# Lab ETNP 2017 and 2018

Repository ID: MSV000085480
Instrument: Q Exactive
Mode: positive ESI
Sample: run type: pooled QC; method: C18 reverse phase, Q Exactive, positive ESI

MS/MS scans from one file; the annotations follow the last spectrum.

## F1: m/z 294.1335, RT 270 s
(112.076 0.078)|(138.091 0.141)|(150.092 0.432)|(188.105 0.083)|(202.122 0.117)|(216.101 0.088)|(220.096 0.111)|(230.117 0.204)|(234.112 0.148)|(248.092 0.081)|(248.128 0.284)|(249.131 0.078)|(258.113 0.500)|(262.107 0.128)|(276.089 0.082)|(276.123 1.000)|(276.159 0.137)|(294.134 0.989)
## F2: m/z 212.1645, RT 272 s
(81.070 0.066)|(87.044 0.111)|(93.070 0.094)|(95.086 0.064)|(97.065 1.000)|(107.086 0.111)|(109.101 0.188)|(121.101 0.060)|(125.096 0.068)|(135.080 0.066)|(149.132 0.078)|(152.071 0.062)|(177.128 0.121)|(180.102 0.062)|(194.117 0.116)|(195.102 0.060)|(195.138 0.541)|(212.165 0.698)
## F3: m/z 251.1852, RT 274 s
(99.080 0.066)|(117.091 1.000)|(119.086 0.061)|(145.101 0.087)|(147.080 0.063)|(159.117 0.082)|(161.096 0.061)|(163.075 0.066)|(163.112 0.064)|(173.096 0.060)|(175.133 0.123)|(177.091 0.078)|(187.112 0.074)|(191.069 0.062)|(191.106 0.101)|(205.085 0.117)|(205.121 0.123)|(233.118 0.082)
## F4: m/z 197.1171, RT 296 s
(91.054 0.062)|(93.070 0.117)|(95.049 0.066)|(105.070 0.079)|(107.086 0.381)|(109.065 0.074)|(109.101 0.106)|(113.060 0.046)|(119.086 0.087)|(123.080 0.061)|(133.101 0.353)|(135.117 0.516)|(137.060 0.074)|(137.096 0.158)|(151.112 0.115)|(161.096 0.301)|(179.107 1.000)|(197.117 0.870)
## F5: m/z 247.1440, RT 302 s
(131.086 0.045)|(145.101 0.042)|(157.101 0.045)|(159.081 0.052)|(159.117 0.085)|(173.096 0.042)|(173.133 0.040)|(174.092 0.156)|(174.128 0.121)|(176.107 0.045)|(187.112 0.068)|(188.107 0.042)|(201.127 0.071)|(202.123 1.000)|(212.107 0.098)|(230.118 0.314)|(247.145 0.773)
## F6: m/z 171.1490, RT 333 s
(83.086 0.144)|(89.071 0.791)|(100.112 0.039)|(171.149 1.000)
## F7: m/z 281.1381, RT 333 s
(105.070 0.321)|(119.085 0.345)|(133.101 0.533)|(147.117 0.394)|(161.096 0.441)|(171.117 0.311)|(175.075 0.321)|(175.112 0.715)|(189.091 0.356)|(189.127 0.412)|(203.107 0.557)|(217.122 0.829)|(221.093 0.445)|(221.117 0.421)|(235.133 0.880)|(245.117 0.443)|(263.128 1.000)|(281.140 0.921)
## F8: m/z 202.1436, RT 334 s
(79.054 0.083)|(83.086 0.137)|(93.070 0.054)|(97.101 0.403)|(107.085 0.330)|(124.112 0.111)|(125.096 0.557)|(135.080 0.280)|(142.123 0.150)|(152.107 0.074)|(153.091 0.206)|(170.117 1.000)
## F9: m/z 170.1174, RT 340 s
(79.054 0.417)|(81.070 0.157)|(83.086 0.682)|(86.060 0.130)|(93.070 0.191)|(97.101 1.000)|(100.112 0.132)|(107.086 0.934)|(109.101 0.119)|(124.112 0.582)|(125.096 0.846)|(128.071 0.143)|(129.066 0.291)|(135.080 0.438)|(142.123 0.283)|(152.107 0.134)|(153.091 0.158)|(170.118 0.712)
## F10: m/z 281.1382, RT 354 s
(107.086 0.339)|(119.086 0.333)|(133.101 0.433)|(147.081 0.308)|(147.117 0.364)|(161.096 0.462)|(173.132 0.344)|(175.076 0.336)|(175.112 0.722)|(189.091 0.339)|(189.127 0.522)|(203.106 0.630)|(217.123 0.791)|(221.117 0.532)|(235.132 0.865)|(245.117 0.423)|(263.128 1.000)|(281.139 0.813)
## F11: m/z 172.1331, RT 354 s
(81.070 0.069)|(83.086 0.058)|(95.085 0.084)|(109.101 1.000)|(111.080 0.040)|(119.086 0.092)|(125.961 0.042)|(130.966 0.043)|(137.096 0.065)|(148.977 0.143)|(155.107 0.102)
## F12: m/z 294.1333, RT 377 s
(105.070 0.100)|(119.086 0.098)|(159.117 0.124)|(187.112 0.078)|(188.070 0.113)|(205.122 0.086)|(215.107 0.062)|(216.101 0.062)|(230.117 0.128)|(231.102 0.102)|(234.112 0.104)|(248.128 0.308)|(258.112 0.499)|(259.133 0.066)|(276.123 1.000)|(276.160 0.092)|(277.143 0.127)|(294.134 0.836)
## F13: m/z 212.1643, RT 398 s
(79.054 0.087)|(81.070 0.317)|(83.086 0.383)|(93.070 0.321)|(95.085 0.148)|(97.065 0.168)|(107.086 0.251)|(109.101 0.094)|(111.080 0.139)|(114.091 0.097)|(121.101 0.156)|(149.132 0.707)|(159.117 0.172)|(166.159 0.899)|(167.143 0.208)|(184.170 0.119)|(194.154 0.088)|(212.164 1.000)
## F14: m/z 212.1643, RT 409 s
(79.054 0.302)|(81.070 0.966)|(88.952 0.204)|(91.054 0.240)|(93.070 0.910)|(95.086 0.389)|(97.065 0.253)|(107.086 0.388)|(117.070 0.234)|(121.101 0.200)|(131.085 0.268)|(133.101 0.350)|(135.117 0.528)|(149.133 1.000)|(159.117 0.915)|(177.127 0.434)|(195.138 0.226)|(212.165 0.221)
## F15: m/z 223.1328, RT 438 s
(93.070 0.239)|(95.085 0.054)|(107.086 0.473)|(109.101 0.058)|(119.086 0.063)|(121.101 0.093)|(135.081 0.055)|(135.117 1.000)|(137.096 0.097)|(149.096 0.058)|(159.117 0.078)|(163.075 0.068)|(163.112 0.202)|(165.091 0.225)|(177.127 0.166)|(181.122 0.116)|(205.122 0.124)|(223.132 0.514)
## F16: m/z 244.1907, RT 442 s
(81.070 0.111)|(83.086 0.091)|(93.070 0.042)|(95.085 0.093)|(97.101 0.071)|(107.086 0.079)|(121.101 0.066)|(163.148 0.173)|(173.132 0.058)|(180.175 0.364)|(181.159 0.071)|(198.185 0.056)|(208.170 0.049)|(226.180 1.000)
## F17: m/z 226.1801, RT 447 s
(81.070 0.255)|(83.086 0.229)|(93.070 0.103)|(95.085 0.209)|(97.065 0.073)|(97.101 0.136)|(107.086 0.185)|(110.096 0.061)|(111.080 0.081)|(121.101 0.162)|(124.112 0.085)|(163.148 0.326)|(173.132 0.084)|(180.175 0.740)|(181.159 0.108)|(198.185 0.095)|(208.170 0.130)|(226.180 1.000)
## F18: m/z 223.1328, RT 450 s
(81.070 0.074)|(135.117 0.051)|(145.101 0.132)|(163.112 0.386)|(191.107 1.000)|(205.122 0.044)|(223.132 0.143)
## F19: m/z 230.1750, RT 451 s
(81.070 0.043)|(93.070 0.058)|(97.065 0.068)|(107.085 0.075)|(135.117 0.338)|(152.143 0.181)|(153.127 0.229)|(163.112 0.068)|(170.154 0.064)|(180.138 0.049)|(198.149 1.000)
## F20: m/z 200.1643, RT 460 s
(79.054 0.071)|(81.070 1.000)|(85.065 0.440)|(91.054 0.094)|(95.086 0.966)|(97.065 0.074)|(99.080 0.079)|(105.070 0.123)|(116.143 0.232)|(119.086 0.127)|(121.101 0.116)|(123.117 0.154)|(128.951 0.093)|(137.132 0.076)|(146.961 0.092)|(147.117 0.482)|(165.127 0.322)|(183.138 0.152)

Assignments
F1 (294.1335): Likely formula C15H19NO5 ([M+H]+, ion C15H20NO5+). Estimated probability 0.80.
Annotated peaks: m/z 112.076 C6H10NO+; m/z 138.091 C8H12NO+; m/z 150.092 C9H12NO+; m/z 202.122 C13H16NO+ loss of C2H4O4; m/z 216.101 C13H14NO2+ loss of C2H6O3; m/z 220.096 C12H14NO3+ loss of C3H6O2; m/z 230.117 C14H16NO2+ loss of CH2O2 + H2O; m/z 234.112 C13H16NO3+ loss of C2H4O2; m/z 248.092 C13H14NO4+ loss of C2H6O; m/z 248.128 C14H18NO3+ loss of CH2O2; m/z 258.113 C15H16NO3+ loss of 2 H2O; m/z 262.107 C14H16NO4+ loss of CH4O; m/z 276.123 C15H18NO4+ loss of H2O; m/z 294.134 C15H20NO5+ (precursor)
F2 (212.1645): Composition C12H22NO2+; not identified further. Estimated probability 0.99.
Annotated peaks: m/z 81.070 C6H9+; m/z 87.044 C4H7O2+; m/z 93.070 C7H9+; m/z 95.086 C7H11+; m/z 97.065 C6H9O+; m/z 107.086 C8H11+; m/z 109.101 C8H13+; m/z 121.101 C9H13+ loss of C3H9NO2; m/z 125.096 C8H13O+ loss of C4H9NO; m/z 135.080 C9H11O+ loss of C3H11NO; m/z 149.132 C11H17+ loss of CH5NO2; m/z 177.128 C12H17O+ loss of H2O + NH3; m/z 195.138 C12H19O2+ loss of NH3; m/z 212.165 C12H22NO2+ (precursor)
F3 (251.1852): Likely formula C12H26O5 ([M+H]+, ion C12H27O5+). Class: Organooxygen compounds.
Annotated peaks: m/z 99.080 C6H11O+; m/z 117.091 C6H13O2+; m/z 119.086 C9H11+; m/z 163.112 C11H15O+ loss of CH12O4; m/z 175.133 C9H19O3+ loss of C3H8O2
F4 (197.1171): Putatively Loliolide (C11H16O3, [M+H]+): CC1(C)CC(O)CC2(C)OC(=O)C=C12. (Organoheterocyclic compounds > Benzofurans).
Annotated peaks: m/z 91.054 C7H7+; m/z 93.070 C7H9+; m/z 95.049 C6H7O+; m/z 105.070 C8H9+ loss of C3H8O3; m/z 107.086 C8H11+ loss of C3H6O3; m/z 109.065 C7H9O+ loss of C4H8O2; m/z 109.101 C8H13+ loss of C3H4O3; m/z 113.060 C6H9O2+ loss of C5H8O; m/z 119.086 C9H11+ loss of C2H6O3; m/z 123.080 C8H11O+ loss of C3H6O2; m/z 133.101 C10H13+ loss of CH2O2 + H2O; m/z 135.117 C10H15+ loss of CH2O3; m/z 137.060 C8H9O2+ loss of C3H8O; m/z 137.096 C9H13O+ loss of C2H4O2; m/z 151.112 C10H15O+ loss of CH2O2; m/z 161.096 C11H13O+ loss of 2 H2O; m/z 179.107 C11H15O2+ loss of H2O; m/z 197.117 C11H17O3+ (precursor)
F5 (247.1440): Composition C14H19N2O2+; not identified further.
Annotated peaks: m/z 131.086 C10H11+; m/z 145.101 C11H13+; m/z 157.101 C12H13+ loss of C2H6N2O2; m/z 159.081 C11H11O+ loss of C3H8N2O; m/z 159.117 C12H15+ loss of C2H4N2O2; m/z 173.096 C12H13O+ loss of C2H6N2O; m/z 173.133 C13H17+ loss of CH2N2O2; m/z 174.092 C11H12NO+ loss of C3H7NO; m/z 174.128 C12H16N+ loss of C2H3NO2; m/z 176.107 C11H14NO+ loss of C3H5NO; m/z 187.112 C13H15O+ loss of CH4N2O; m/z 188.107 C12H14NO+ loss of C2H5NO; m/z 202.123 C13H16NO+ loss of CH3NO; m/z 212.107 C14H14NO+ loss of H2O + NH3; m/z 230.118 C14H16NO2+ loss of NH3; m/z 247.145 C14H19N2O2+ (precursor)
F6 (171.1490): Likely formula C9H18N2O ([M+H]+, ion C9H19N2O+). Estimated probability 0.93.
Ranked candidates for C9H18N2O [M+H]+: 2-amino-N-cyclohexylpropanamide, CC(N)C(=O)NC1CCCCC1, p=0.08; 2-(methylamino)-N-(1-methylcyclopentyl)acetamide, CNCC(=O)NC1(C)CCCC1, p=0.04; 1-Cyclohexyl-3-ethylurea, CCNC(=O)NC1CCCCC1, p=0.04; none of these, p=0.84
Annotated peaks: m/z 83.086 C6H11+ loss of C3H8N2O; m/z 89.071 C3H9N2O+ loss of C6H10; m/z 100.112 C6H14N+ loss of C3H5NO; m/z 171.149 C9H19N2O+ (precursor)
F7 (281.1381): Likely formula C15H20O5 ([M+H]+, ion C15H21O5+).
Annotated peaks: m/z 105.070 C8H9+; m/z 119.085 C9H11+; m/z 133.101 C10H13+; m/z 147.117 C11H15+; m/z 161.096 C11H13O+; m/z 171.117 C13H15+; m/z 175.075 C11H11O2+; m/z 175.112 C12H15O+; m/z 189.091 C12H13O2+ loss of C3H8O3; m/z 189.127 C13H17O+ loss of C2H4O4; m/z 203.107 C13H15O2+ loss of C2H6O3; m/z 217.122 C14H17O2+ loss of CH2O2 + H2O; m/z 221.117 C13H17O3+ loss of C2H4O2; m/z 235.133 C14H19O3+ loss of CH2O2; m/z 245.117 C15H17O3+ loss of 2 H2O; m/z 263.128 C15H19O4+ loss of H2O; m/z 281.140 C15H21O5+ (precursor)
F8 (202.1436): Composition C10H20NO3+; not identified further. Class: Fatty Acyls. Estimated probability 1.00.
Annotated peaks: m/z 79.054 C6H7+; m/z 83.086 C6H11+; m/z 93.070 C7H9+; m/z 97.101 C7H13+; m/z 107.085 C8H11+ loss of C2H9NO3; m/z 124.112 C8H14N+ loss of C2H6O3; m/z 125.096 C8H13O+ loss of C2H7NO2; m/z 135.080 C9H11O+ loss of CH9NO2; m/z 142.123 C8H16NO+ loss of C2H4O2; m/z 152.107 C9H14NO+ loss of CH6O2; m/z 153.091 C9H13O2+ loss of CH7NO; m/z 170.117 C9H16NO2+ loss of CH4O
F9 (170.1174): Composition C9H16NO2+; not identified further. May be an in-source fragment.
Annotated peaks: m/z 79.054 C6H7+ loss of C3H9NO2; m/z 81.070 C6H9+ loss of C3H7NO2; m/z 83.086 C6H11+ loss of C3H5NO2; m/z 86.060 C4H8NO+ loss of C5H8O; m/z 93.070 C7H9+ loss of C2H7NO2; m/z 97.101 C7H13+ loss of C2H3NO2; m/z 100.112 C6H14N+ loss of C3H2O2; m/z 107.086 C8H11+ loss of CH5NO2; m/z 109.101 C8H13+ loss of CH3NO2; m/z 124.112 C8H14N+ loss of CH2O2; m/z 125.096 C8H13O+ loss of CH3NO; m/z 128.071 C6H10NO2+ loss of C3H6; m/z 135.080 C9H11O+ loss of H2O + NH3; m/z 142.123 C8H16NO+ loss of CO; m/z 152.107 C9H14NO+ loss of H2O; m/z 153.091 C9H13O2+ loss of NH3; m/z 170.118 C9H16NO2+ (precursor)
F10 (281.1382): Likely formula C15H20O5 ([M+H]+, ion C15H21O5+). Estimated probability 0.92.
Annotated peaks: m/z 107.086 C8H11+; m/z 119.086 C9H11+; m/z 133.101 C10H13+; m/z 147.081 C10H11O+; m/z 147.117 C11H15+; m/z 161.096 C11H13O+; m/z 173.132 C13H17+; m/z 175.076 C11H11O2+; m/z 175.112 C12H15O+; m/z 189.091 C12H13O2+ loss of C3H8O3; m/z 189.127 C13H17O+ loss of C2H4O4; m/z 203.106 C13H15O2+ loss of C2H6O3; m/z 217.123 C14H17O2+ loss of CH2O2 + H2O; m/z 221.117 C13H17O3+ loss of C2H4O2; m/z 235.132 C14H19O3+ loss of CH2O2; m/z 245.117 C15H17O3+ loss of 2 H2O; m/z 263.128 C15H19O4+ loss of H2O; m/z 281.139 C15H21O5+ (precursor)
F11 (172.1331): Likely formula C9H14O2 ([M+NH4]+, ion C9H18NO2+).
Annotated peaks: m/z 81.070 C6H9+ loss of C3H9NO2; m/z 83.086 C6H11+ loss of C3H7NO2; m/z 95.085 C7H11+ loss of C2H7NO2; m/z 109.101 C8H13+ loss of CH5NO2; m/z 111.080 C7H11O+ loss of C2H7NO; m/z 119.086 C9H11+ loss of 2 H2O + NH3; m/z 137.096 C9H13O+ loss of H2O + NH3; m/z 155.107 C9H15O2+ loss of NH3
F12 (294.1333): Likely formula C15H19NO5 ([M+H]+, ion C15H20NO5+).
Annotated peaks: m/z 105.070 C8H9+; m/z 119.086 C9H11+; m/z 159.117 C12H15+; m/z 187.112 C13H15O+; m/z 188.070 C11H10NO2+; m/z 205.122 C13H17O2+ loss of C2H3NO3; m/z 215.107 C14H15O2+ loss of CH5NO3; m/z 216.101 C13H14NO2+ loss of C2H6O3; m/z 230.117 C14H16NO2+ loss of CH2O2 + H2O; m/z 231.102 C14H15O3+ loss of CH5NO2; m/z 234.112 C13H16NO3+ loss of C2H4O2; m/z 248.128 C14H18NO3+ loss of CH2O2; m/z 258.112 C15H16NO3+ loss of 2 H2O; m/z 276.123 C15H18NO4+ loss of H2O; m/z 294.134 C15H20NO5+ (precursor)
F13 (212.1643): Composition C12H22NO2+; not identified further.
Annotated peaks: m/z 79.054 C6H7+; m/z 81.070 C6H9+; m/z 83.086 C6H11+; m/z 93.070 C7H9+; m/z 95.085 C7H11+; m/z 97.065 C6H9O+; m/z 107.086 C8H11+; m/z 109.101 C8H13+; m/z 111.080 C7H11O+; m/z 114.091 C6H12NO+ loss of C6H10O; m/z 121.101 C9H13+ loss of C3H9NO2; m/z 149.132 C11H17+ loss of CH5NO2; m/z 159.117 C12H15+ loss of 2 H2O + NH3; m/z 166.159 C11H20N+ loss of CH2O2; m/z 167.143 C11H19O+ loss of CH3NO; m/z 184.170 C11H22NO+ loss of CO; m/z 194.154 C12H20NO+ loss of H2O; m/z 212.164 C12H22NO2+ (precursor)
F14 (212.1643): Composition C12H22NO2+; not identified further.
Annotated peaks: m/z 79.054 C6H7+; m/z 81.070 C6H9+; m/z 91.054 C7H7+; m/z 93.070 C7H9+; m/z 95.086 C7H11+; m/z 97.065 C6H9O+; m/z 107.086 C8H11+; m/z 117.070 C9H9+ loss of C3H13NO2; m/z 121.101 C9H13+ loss of C3H9NO2; m/z 131.085 C10H11+ loss of C2H11NO2; m/z 133.101 C10H13+ loss of C2H9NO2; m/z 135.117 C10H15+ loss of C2H7NO2; m/z 149.133 C11H17+ loss of CH5NO2; m/z 159.117 C12H15+ loss of 2 H2O + NH3; m/z 177.127 C12H17O+ loss of H2O + NH3; m/z 195.138 C12H19O2+ loss of NH3; m/z 212.165 C12H22NO2+ (precursor)
F15 (223.1328): Likely formula C13H18O3 ([M+H]+, ion C13H19O3+).
Annotated peaks: m/z 93.070 C7H9+; m/z 95.085 C7H11+; m/z 107.086 C8H11+; m/z 109.101 C8H13+; m/z 119.086 C9H11+; m/z 121.101 C9H13+; m/z 135.081 C9H11O+ loss of C4H8O2; m/z 135.117 C10H15+ loss of C3H4O3; m/z 137.096 C9H13O+ loss of C4H6O2; m/z 149.096 C10H13O+ loss of C3H6O2; m/z 159.117 C12H15+ loss of CH2O2 + H2O; m/z 163.075 C10H11O2+ loss of C3H8O; m/z 163.112 C11H15O+ loss of C2H4O2; m/z 165.091 C10H13O2+ loss of C3H6O; m/z 177.127 C12H17O+ loss of CH2O2; m/z 181.122 C11H17O2+ loss of C2H2O; m/z 205.122 C13H17O2+ loss of H2O; m/z 223.132 C13H19O3+ (precursor)
F16 (244.1907): Likely formula C13H25NO3 ([M+H]+, ion C13H26NO3+). Class: Fatty Acyls.
Ranked candidates for C13H25NO3 [M+H]+: 13-amino-13-oxotridecanoic acid, NC(=O)CCCCCCCCCCCC(=O)O (in silico), p=0.21; none of these, p=0.79
Annotated peaks: m/z 81.070 C6H9+; m/z 83.086 C6H11+; m/z 93.070 C7H9+; m/z 95.085 C7H11+; m/z 97.101 C7H13+; m/z 107.086 C8H11+; m/z 121.101 C9H13+; m/z 163.148 C12H19+ loss of CH7NO3; m/z 173.132 C13H17+ loss of H9NO3; m/z 180.175 C12H22N+ loss of CH2O2 + H2O; m/z 181.159 C12H21O+ loss of CH5NO2; m/z 198.185 C12H24NO+ loss of CH2O2; m/z 208.170 C13H22NO+ loss of 2 H2O; m/z 226.180 C13H24NO2+ loss of H2O
F17 (226.1801): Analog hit: Brassylic acid | O=C(O)CCCCCCCCCCCC(=O)O | [M+H-H2O]+ | delta -0.9840 | +HN -O. Ion formula C13H24NO2+. Likely change: O replaced by NH (such as acid to amide). The formula is firmer than the structure.
Annotated peaks: m/z 81.070 C6H9+; m/z 83.086 C6H11+; m/z 93.070 C7H9+; m/z 95.085 C7H11+; m/z 97.065 C6H9O+; m/z 97.101 C7H13+; m/z 107.086 C8H11+; m/z 110.096 C7H12N+; m/z 111.080 C7H11O+; m/z 121.101 C9H13+; m/z 124.112 C8H14N+; m/z 163.148 C12H19+ loss of CH5NO2; m/z 173.132 C13H17+ loss of 2 H2O + NH3; m/z 180.175 C12H22N+ loss of CH2O2; m/z 181.159 C12H21O+ loss of CH3NO; m/z 208.170 C13H22NO+ loss of H2O; m/z 226.180 C13H24NO2+ (precursor)
F18 (223.1328): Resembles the [M+H]+ spectrum of 2,6-Dimethoxy-4-methylphenol (COc1cc(C)cc(OC)c1O, m/z 169.0859); the precursor differs by +C4H6. Ion C13H19O3+, neutral C13H18O3. Treat the relationship as a lead only.
Annotated peaks: m/z 81.070 C6H9+; m/z 135.117 C10H15+ loss of C3H4O3; m/z 145.101 C11H13+ loss of C2H6O3; m/z 163.112 C11H15O+ loss of C2H4O2; m/z 191.107 C12H15O2+ loss of CH4O; m/z 223.132 C13H19O3+ (precursor)
F19 (230.1750): Likely formula C12H23NO3 ([M+H]+, ion C12H24NO3+). Class: Fatty Acyls. Estimated probability 1.00.
Annotated peaks: m/z 81.070 C6H9+; m/z 93.070 C7H9+; m/z 97.065 C6H9O+; m/z 107.085 C8H11+; m/z 135.117 C10H15+ loss of C2H9NO3; m/z 152.143 C10H18N+ loss of C2H6O3; m/z 153.127 C10H17O+ loss of C2H7NO2; m/z 163.112 C11H15O+ loss of CH9NO2; m/z 170.154 C10H20NO+ loss of C2H4O2; m/z 180.138 C11H18NO+ loss of CH6O2; m/z 198.149 C11H20NO2+ loss of CH4O
F20 (200.1643): Composition C11H22NO2+; not identified further.
Annotated peaks: m/z 79.054 C6H7+; m/z 81.070 C6H9+; m/z 85.065 C5H9O+; m/z 91.054 C7H7+; m/z 95.086 C7H11+; m/z 97.065 C6H9O+; m/z 99.080 C6H11O+; m/z 105.070 C8H9+ loss of C3H13NO2; m/z 116.143 C7H18N+ loss of C4H4O2; m/z 119.086 C9H11+ loss of C2H11NO2; m/z 121.101 C9H13+ loss of C2H9NO2; m/z 123.117 C9H15+ loss of C2H7NO2; m/z 137.132 C10H17+ loss of CH5NO2; m/z 147.117 C11H15+ loss of 2 H2O + NH3; m/z 165.127 C11H17O+ loss of H2O + NH3; m/z 183.138 C11H19O2+ loss of NH3
